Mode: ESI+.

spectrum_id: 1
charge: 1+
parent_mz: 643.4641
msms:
- [89.0596, 100.0, "C4H9O2+"]
- [133.0856, 43.3, "C6H13O3+"]
- [85.1011, 18.3, "C6H13+"]
- [87.0440, 10.2, "C4H7O2+"]
- [177.1121, 9.4, "C8H17O4+"]
- [121.1010, 4.4, "C9H13+"]
- [81.0700, 4.1, "C6H9+"]
Result: Ion formula C32H67O12+; adduct and structure open. Elutes at 351 s.

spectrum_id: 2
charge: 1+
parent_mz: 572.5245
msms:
- [281.2470, 100.0, "C18H33O2+"]
- [121.1010, 16.7, "C9H13+"]
- [81.0698, 10.4, "C6H9+"]
- [135.1165, 9.7, "C10H15+"]
- [219.2100, 9.4, "C16H27+"]
- [95.0854, 8.8, "C7H11+"]
- [99.0440, 7.5, "C5H7O2+"]
- [253.2157, 6.8, "C16H29O2+"]
- [89.0597, 6.5]
- [109.1010, 6.2, "C8H13+"]
- [83.0856, 5.2, "C6H11+"]
- [107.0852, 5.1, "C8H11+"]
- [111.0803, 4.2, "C7H11O+"]
- [123.1165, 4.1, "C9H15+"]
Result: Formula C34H66O5 ([M+NH4]+), rings plus double bonds: 2. No structure assigned. Elutes at 522 s.

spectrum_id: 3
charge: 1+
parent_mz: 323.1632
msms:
- [176.0830, 100.0, "C11H12O2+•"]
- [323.1636, 65.5, "C21H23O3+ precursor"]
- [151.0753, 55.3, "C9H11O2+ loss of C12H12O"]
- [133.0647, 52.4, "C9H9O+ loss of C12H14O2"]
- [107.0490, 41.0, "C7H7O+"]
- [161.0595, 31.0, "C10H9O2+ loss of C11H14O"]
- [177.0908, 29.9, "C11H13O2+ loss of C10H10O"]
- [185.0959, 18.0, "C13H13O+ loss of C8H10O2"]
- [147.0804, 15.3, "C10H11O+ loss of C11H12O2"]
- [189.0907, 13.7, "C12H13O2+ loss of C9H10O"]
- [281.1169, 13.4, "C18H17O3+ loss of C3H6"]
- [105.0698, 12.9, "C8H9+"]
- [243.1008, 10.7, "C15H15O3+ loss of C6H8"]
- [259.1690, 9.6]
- [175.0753, 9.1, "C11H11O2+ loss of C10H12O"]
- [230.1299, 8.7]
- [157.0647, 8.6, "C11H9O+ loss of C10H14O2"]
- [269.1169, 7.9, "C17H17O3+ loss of C4H6"]
- [157.1009, 7.7, "C12H13+ loss of C9H10O3"]
- [201.0909, 7.6, "C13H13O2+ loss of C8H10O"]
- [227.1065, 6.3, "C15H15O2+ loss of C6H8O"]
- [91.0543, 6.2, "C7H7+"]
- [229.1226, 6.2, "C15H17O2+ loss of C6H6O"]
- [131.0853, 6.2, "C10H11+ loss of C11H12O3"]
- [136.0517, 6.1]
- [203.1057, 6.1, "C13H15O2+ loss of C8H8O"]
- [188.0827, 5.9]
- [171.0802, 5.3, "C12H11O+ loss of C9H12O2"]
- [215.1065, 5.3, "C14H15O2+ loss of C7H8O"]
- [117.0697, 5.1, "C9H9+"]
- [129.0696, 5.0, "C10H9+ loss of C11H14O3"]
- [79.0543, 4.9, "C6H7+"]
- [202.0982, 4.8]
- [95.0854, 4.8, "C7H11+"]
- [146.0724, 4.7]
- [170.0724, 4.6]
Result: Precursor ion composition C21H23O3+; no structure assigned. Elutes at 317 s.

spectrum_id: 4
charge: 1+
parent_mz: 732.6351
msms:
- [281.2469, 100.0, "C18H33O2+"]
- [309.2784, 42.4, "C20H37O2+"]
- [121.1009, 14.1, "C9H13+"]
- [89.0595, 11.4]
- [732.6286, 10.2, "C42H86NO8+ precursor"]
- [95.0854, 9.9, "C7H11+"]
- [219.2108, 9.8, "C16H27+"]
- [81.0701, 9.2, "C6H9+"]
- [135.1174, 8.4, "C10H15+"]
- [235.9712, 5.4]
- [478.5475, 5.2]
- [232.9218, 5.2]
Result: Ion C42H86NO8+; neutral C42H85NO8, RDBE 1; structure open. Elutes at 552 s.

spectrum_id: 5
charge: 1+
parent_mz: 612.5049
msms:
- [85.1011, 100.0, "C6H13+"]
- [117.0908, 25.9, "C6H13O2+"]
- [89.0596, 19.7]
- [141.1635, 12.6, "C10H21+"]
- [99.1166, 9.9, "C7H15+"]
- [83.0855, 7.0, "C6H11+"]
- [97.1009, 5.6, "C7H13+"]
- [101.0957, 5.5, "C6H13O+"]
- [199.2052, 4.8, "C13H27O+"]
Result: C32H70NO9+; most likely C32H66O9 as [M+NH4]+. No structure assigned. Elutes at 462 s.
Candidates for C32H66O9 [M+NH4]+, with the chance of each: CCCCCCCCCCOCC(C)OCC(C)OCC(C)OCC(C)OCC(C)OCC(C)OCCOCCO (in silico) (20%); not listed (80%)

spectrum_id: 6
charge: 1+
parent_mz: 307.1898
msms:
- [95.0854, 100.0, "C7H11+"]
- [123.0803, 99.8, "C8H11O+ loss of C10H16O3"]
- [81.0699, 88.9, "C6H9+"]
- [165.0909, 48.0]
- [105.0699, 45.5, "C8H9+"]
- [307.1898, 37.3, "C18H27O4+ precursor"]
- [107.0854, 36.6, "C8H11+"]
- [109.1010, 36.4, "C8H13+ loss of C10H14O4"]
- [289.1802, 35.6, "C18H25O3+ loss of H2O"]
- [121.1009, 30.4, "C9H13+ loss of C9H14O4"]
- [79.0544, 29.6, "C6H7+"]
- [93.0698, 28.1, "C7H9+"]
- [151.0752, 27.9, "C9H11O2+ loss of C9H16O2"]
- [151.1118, 27.4]
- [135.1169, 21.3, "C10H15+ loss of C8H12O4"]
- [99.0803, 20.6]
- [131.0855, 19.9, "C10H11+ loss of C8H16O4"]
- [83.0856, 19.9]
- [163.1117, 19.2, "C11H15O+ loss of C7H12O3"]
- [133.1011, 18.8, "C10H13+ loss of C8H14O4"]
- [193.1221, 18.5]
- [191.1067, 18.0, "C12H15O2+ loss of C6H12O2"]
- [119.0853, 16.8, "C9H11+ loss of C9H16O4"]
- [95.0490, 16.4, "C6H7O+"]
- [205.1218, 16.1, "C13H17O2+ loss of C5H10O2"]
- [145.1008, 15.9, "C11H13+ loss of C7H14O4"]
- [153.0909, 15.8]
- [123.1167, 15.8]
- [91.0540, 15.6, "C7H7+"]
- [149.1322, 14.9, "C11H17+ loss of C7H10O4"]
- [109.0646, 14.8, "C7H9O+ loss of C11H18O3"]
- [135.0802, 14.4, "C9H11O+ loss of C9H16O3"]
- [243.1741, 14.0]
- [121.0647, 13.9, "C8H9O+ loss of C10H18O3"]
- [261.1840, 13.9, "C17H25O2+ loss of CH2O2"]
- [147.1166, 13.0, "C11H15+ loss of C7H12O4"]
Result: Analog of 8-[3-oxo-2-[(E)-pent-2-enyl]cyclopenten-1-yl]octanoic acid (CCC=CCC1=C(CCCCCCCC(=O)O)CCC1=O); mass difference +13.9793, +O -H2. 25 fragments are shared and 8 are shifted. Formula C18H26O4, [M+H]+. The link is tentative. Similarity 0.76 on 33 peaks. Elutes at 338 s.

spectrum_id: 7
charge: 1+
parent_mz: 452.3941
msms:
- [85.1012, 100.0, "C6H13+"]
- [117.0909, 27.7, "C6H13O2+"]
- [141.1636, 13.0, "C10H21+"]
- [99.1167, 10.8, "C7H15+"]
- [435.3673, 9.9, "C24H51O6+ loss of NH3"]
- [89.0597, 9.3]
- [103.0753, 8.7, "C5H11O2+"]
- [83.0857, 6.6, "C6H11+"]
- [97.1011, 6.3, "C7H13+"]
- [133.0858, 5.1]
- [101.0961, 4.2, "C6H13O+"]
Result: C24H54NO6+; most likely C24H50O6 as [M+NH4]+. No structure assigned. Class: Organooxygen compounds. Elutes at 435 s.
Candidates for C24H50O6 [M+NH4]+, with the chance of each: CCCCCCCCCCOCC(C)OCC(C)OCC(C)OCC(C)OCCO (in silico) (7%); CCCCCCCCCCOCC(C)OCC(C)OCC(C)OCCOCCOC (in silico) (7%); not listed (86%)

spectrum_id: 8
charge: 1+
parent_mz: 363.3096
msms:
- [85.1011, 100.0, "C6H13+"]
- [89.0596, 84.1]
- [133.0856, 17.4]
- [107.0700, 11.4, "C4H11O3+"]
- [117.0908, 10.4, "C6H13O2+"]
- [99.1167, 7.4, "C7H15+"]
- [83.0855, 7.2]
- [195.1223, 7.1, "C8H19O5+ loss of C12H24"]
- [97.1011, 5.6, "C7H13+"]
- [363.3112, 5.4, "C20H43O5+ precursor"]
- [223.1532, 5.1]
- [141.1633, 4.5]
- [165.1124, 4.1]
Result: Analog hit: Triethylene Glycol Monododecyl Ether | CCCCCCCCCCCCOCCOCCOCCO | [M+H]+ | delta +44.0262 | +C2H4O. (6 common, 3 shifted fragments) So [M+H]+ of C20H42O5. The formula is firmer than the structure. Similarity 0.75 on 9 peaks. Elutes at 396 s.

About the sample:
Study organism: Homo sapiens
MS platform: Q Exactive
Run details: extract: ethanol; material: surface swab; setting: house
Title: Homechem LCMS data
